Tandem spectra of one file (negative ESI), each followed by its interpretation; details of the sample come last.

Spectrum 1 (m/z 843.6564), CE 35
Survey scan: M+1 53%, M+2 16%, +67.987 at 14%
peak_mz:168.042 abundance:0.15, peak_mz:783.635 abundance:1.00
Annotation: Lipid SM 41:2;O2 (C46H91N2O6P, [M+HCOO]-); chains and positions are not fixed. Eluted at 516 s.
Peak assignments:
  168.042 C4H11NO4P-
  783.635 C45H88N2O6P- (C2H4O2 lost)

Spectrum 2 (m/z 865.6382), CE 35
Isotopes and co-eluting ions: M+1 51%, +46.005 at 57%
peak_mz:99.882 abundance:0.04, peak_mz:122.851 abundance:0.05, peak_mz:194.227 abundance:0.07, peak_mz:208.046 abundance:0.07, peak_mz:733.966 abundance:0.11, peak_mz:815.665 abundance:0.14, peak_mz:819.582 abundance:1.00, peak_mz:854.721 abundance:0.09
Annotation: Composition C47H91N2NaO8P-; not identified further. Another ion of the same compound would help confirm this. Eluted at 518 s.
Peak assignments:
  819.582 C46H85NaO8P- (CH6N2 lost)

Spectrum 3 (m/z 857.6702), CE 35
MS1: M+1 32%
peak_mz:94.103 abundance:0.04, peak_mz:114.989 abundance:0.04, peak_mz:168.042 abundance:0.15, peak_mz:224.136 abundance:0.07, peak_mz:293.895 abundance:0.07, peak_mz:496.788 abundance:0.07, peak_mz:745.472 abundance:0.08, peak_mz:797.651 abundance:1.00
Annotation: SM 42:2;O2, C47H93N2O6P, [M+HCOO]-; sphingomyelin by its class-specific fragments. Eluted at 527 s.
Peak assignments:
  168.042 C4H11NO4P-
  797.651 C46H90N2O6P- (C2H4O2 lost)

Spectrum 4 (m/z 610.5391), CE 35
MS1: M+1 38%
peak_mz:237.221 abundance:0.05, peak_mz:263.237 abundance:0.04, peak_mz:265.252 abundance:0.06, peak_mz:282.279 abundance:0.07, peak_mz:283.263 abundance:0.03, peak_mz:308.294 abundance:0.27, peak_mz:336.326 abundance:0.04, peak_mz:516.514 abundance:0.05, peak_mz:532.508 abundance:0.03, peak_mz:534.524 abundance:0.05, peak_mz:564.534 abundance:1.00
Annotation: Composition C37H72NO5-; not identified further. Class: Sphingolipids. Eluted at 519 s.
Peak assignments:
  237.221 C16H29O-
  263.237 C18H31O-
  265.252 C18H33O-
  282.279 C18H36NO-
  308.294 C20H38NO-
  516.514 C35H66NO- (C2H6O4 lost)
  534.524 C35H68NO2- (C2H4O3 lost)
  564.534 C36H70NO3- (CH2O2 lost)

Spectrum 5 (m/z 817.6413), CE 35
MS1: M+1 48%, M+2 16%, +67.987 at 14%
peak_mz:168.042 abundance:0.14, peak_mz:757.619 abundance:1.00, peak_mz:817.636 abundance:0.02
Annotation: Lipid SM 39:1;O2 (C44H89N2O6P, [M+HCOO]-); chains and positions are not fixed. Eluted at 525 s.
Peak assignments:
  168.042 C4H11NO4P-
  757.619 C43H86N2O6P- (C2H4O2 lost)
  817.636 C45H90N2O8P- precursor

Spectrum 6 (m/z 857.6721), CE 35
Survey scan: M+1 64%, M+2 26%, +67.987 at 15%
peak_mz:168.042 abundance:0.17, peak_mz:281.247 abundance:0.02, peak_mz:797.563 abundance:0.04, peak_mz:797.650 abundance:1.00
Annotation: sphingomyelin; SM 42:2;O2; C47H93N2O6P; [M+HCOO]-. Eluted at 520 s.
Peak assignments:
  168.042 C4H11NO4P-
  797.650 C46H90N2O6P- (C2H4O2 lost)

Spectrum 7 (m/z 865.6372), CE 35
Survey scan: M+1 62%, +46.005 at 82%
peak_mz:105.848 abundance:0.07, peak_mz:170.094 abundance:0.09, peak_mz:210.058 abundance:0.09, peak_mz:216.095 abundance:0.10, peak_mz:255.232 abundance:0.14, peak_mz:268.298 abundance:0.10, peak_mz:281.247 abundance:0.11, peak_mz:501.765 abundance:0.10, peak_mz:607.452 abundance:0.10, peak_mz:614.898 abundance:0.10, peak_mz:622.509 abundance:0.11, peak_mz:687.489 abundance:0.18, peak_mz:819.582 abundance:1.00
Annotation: Composition C47H91N2NaO8P-; not identified further. Another ion of the same compound would help confirm this. Eluted at 524 s.
Peak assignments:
  255.232 C16H31O2-
  268.298 C18H38N-
  819.582 C46H85NaO8P- (CH6N2 lost)

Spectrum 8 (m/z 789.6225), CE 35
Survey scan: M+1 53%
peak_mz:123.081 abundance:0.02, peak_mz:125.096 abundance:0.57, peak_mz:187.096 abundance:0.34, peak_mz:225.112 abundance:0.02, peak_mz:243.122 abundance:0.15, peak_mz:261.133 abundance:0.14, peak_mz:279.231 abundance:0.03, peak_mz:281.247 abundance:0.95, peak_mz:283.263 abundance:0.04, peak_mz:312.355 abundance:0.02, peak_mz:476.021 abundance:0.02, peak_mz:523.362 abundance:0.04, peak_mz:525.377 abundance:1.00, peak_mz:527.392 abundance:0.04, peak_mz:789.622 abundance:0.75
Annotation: Tentative composition C48H85O8-. Eluted at 514 s.
Peak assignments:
  125.096 C8H13O-
  187.096 C9H15O4-
  243.122 C12H19O5-
  261.133 C12H21O6-
  281.247 C18H33O2-
  283.263 C18H35O2-
  525.377 C30H53O7-
  789.622 C48H85O8- precursor

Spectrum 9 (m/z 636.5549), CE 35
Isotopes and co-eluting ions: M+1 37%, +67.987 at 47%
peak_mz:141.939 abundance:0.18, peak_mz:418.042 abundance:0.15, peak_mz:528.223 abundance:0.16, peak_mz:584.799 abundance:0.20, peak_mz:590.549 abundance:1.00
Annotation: Composition C39H74NO5-; not identified further. Eluted at 514 s.
Peak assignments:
  590.549 C38H72NO3- (CH2O2 lost)

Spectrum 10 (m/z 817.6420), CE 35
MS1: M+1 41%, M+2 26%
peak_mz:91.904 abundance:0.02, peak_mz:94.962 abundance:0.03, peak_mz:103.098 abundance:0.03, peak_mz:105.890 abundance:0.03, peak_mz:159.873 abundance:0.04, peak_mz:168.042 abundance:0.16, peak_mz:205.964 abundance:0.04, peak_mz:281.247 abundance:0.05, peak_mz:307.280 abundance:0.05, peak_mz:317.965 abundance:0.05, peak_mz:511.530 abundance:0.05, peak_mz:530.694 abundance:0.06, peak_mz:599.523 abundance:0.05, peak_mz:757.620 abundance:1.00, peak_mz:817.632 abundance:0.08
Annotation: Level 3: SM 39:1;O2 | C44H89N2O6P | [M+HCOO]-. Eluted at 528 s.
Peak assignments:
  168.042 C4H11NO4P-
  281.247 C18H33O2-
  757.620 C43H86N2O6P- (C2H4O2 lost)
  817.632 C45H90N2O8P- precursor

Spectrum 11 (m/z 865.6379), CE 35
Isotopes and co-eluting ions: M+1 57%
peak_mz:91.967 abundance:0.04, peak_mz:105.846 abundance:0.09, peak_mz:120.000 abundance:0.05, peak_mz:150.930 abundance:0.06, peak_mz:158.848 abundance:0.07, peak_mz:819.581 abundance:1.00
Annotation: Composition C47H91N2NaO8P-; not identified further. Another ion of the same compound would help confirm this. Eluted at 514 s.
Peak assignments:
  819.581 C46H85NaO8P- (CH6N2 lost)

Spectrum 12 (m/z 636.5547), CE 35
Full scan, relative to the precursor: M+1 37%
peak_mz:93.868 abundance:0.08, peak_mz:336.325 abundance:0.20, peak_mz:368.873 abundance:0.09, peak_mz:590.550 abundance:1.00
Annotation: Composition C39H74NO5-; not identified further. Eluted at 524 s.
Peak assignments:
  336.325 C22H42NO-
  590.550 C38H72NO3- (CH2O2 lost)

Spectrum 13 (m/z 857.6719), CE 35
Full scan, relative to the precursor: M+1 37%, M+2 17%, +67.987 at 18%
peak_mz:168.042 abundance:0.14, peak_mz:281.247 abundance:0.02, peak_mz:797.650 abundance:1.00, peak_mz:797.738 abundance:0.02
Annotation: SM 42:2;O2, C47H93N2O6P, [M+HCOO]-; sphingomyelin by its class-specific fragments. Eluted at 517 s.
Peak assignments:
  168.042 C4H11NO4P-
  797.650 C46H90N2O6P- (C2H4O2 lost)

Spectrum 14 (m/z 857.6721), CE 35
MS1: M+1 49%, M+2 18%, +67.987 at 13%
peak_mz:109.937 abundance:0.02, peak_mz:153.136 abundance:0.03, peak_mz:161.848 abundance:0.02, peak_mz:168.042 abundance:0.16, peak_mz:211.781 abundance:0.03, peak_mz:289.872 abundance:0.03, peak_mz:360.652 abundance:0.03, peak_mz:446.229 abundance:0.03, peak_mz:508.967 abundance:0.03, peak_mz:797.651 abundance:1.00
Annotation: Fragments are those of a sphingomyelin. Mass fits SM 42:2;O2, C47H93N2O6P, as [M+HCOO]-. Eluted at 523 s.
Peak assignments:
  168.042 C4H11NO4P-
  797.651 C46H90N2O6P- (C2H4O2 lost)

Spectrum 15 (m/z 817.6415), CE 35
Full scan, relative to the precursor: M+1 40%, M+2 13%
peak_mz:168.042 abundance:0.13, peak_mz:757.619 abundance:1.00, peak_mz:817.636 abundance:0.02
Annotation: Fragments are those of a sphingomyelin. Mass fits SM 39:1;O2, C44H89N2O6P, as [M+HCOO]-. Only the total of carbons and double bonds is known. Eluted at 519 s.
Peak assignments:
  168.042 C4H11NO4P-
  757.619 C43H86N2O6P- (C2H4O2 lost)
  817.636 C45H90N2O8P- precursor

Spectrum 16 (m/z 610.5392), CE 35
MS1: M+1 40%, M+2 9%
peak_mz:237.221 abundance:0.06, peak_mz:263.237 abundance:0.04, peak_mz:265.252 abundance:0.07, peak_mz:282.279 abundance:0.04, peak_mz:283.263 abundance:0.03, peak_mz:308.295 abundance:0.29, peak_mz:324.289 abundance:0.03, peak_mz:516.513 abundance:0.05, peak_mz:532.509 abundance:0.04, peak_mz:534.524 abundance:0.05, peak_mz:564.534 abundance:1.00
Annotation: Composition C37H72NO5-; not identified further. Class: Sphingolipids. Eluted at 513 s.
Peak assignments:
  237.221 C16H29O-
  265.252 C18H33O-
  282.279 C18H36NO-
  308.295 C20H38NO-
  516.513 C35H66NO- (C2H6O4 lost)
  534.524 C35H68NO2- (C2H4O3 lost)
  564.534 C36H70NO3- (CH2O2 lost)

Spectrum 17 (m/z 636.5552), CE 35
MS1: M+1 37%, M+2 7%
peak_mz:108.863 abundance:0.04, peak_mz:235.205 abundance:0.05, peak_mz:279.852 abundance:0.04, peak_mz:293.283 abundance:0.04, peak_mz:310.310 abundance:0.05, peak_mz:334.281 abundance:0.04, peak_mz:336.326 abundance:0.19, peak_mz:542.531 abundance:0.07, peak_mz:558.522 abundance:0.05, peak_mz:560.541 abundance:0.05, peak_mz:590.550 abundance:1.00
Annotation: Composition C39H74NO5-; not identified further. Class: Fatty Acyls. Eluted at 518 s.
Peak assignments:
  235.205 C16H27O-
  293.283 C20H37O-
  310.310 C20H40NO-
  336.326 C22H42NO-
  542.531 C37H68NO- (C2H6O4 lost)
  558.522 C37H68NO2- (C2H6O3 lost)
  560.541 C37H70NO2- (C2H4O3 lost)
  590.550 C38H72NO3- (CH2O2 lost)

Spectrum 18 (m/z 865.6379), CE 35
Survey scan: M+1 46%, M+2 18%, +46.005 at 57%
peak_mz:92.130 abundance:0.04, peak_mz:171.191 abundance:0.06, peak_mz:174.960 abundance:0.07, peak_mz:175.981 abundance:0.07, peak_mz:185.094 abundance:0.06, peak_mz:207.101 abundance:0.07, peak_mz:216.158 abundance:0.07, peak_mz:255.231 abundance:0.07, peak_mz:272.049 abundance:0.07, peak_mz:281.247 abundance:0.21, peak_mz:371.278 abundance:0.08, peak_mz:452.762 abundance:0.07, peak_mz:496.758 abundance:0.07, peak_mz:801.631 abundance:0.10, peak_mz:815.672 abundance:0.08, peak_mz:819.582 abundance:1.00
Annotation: Composition C47H91N2NaO8P-; not identified further. Another ion of the same compound would help confirm this. Eluted at 521 s.
Peak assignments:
  255.231 C16H31O2-
  819.582 C46H85NaO8P- (CH6N2 lost)

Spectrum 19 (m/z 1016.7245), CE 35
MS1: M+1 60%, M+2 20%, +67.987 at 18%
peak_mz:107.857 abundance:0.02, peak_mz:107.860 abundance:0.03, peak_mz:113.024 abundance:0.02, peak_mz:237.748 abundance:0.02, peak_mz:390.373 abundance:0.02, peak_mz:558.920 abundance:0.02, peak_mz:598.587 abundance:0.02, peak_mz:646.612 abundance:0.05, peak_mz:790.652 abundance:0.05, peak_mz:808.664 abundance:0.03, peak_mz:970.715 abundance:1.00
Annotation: Composition C55H102NO15-; not identified further. Eluted at 530 s.
Peak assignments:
  646.612 C42H80NO3-
  790.652 C48H88NO7-
  970.715 C54H100NO13- (CH2O2 lost)

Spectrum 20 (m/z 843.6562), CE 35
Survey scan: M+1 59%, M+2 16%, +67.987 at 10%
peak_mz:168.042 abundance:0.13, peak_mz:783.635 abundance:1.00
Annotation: Lipid SM 41:2;O2 (C46H91N2O6P, [M+HCOO]-); chains and positions are not fixed. Eluted at 522 s.
Peak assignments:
  168.042 C4H11NO4P-
  783.635 C45H88N2O6P- (C2H4O2 lost)

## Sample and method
Source: Homo sapiens
MS platform: Obitrap ID-X Tribrid
Decomposition stage: Fresh
Clinical group: deceased body donor
Time: 2-10 days (fresh, pre-placement)
Material: tibial bone
Method: HILIC, negative ESI, metabolomics
Study: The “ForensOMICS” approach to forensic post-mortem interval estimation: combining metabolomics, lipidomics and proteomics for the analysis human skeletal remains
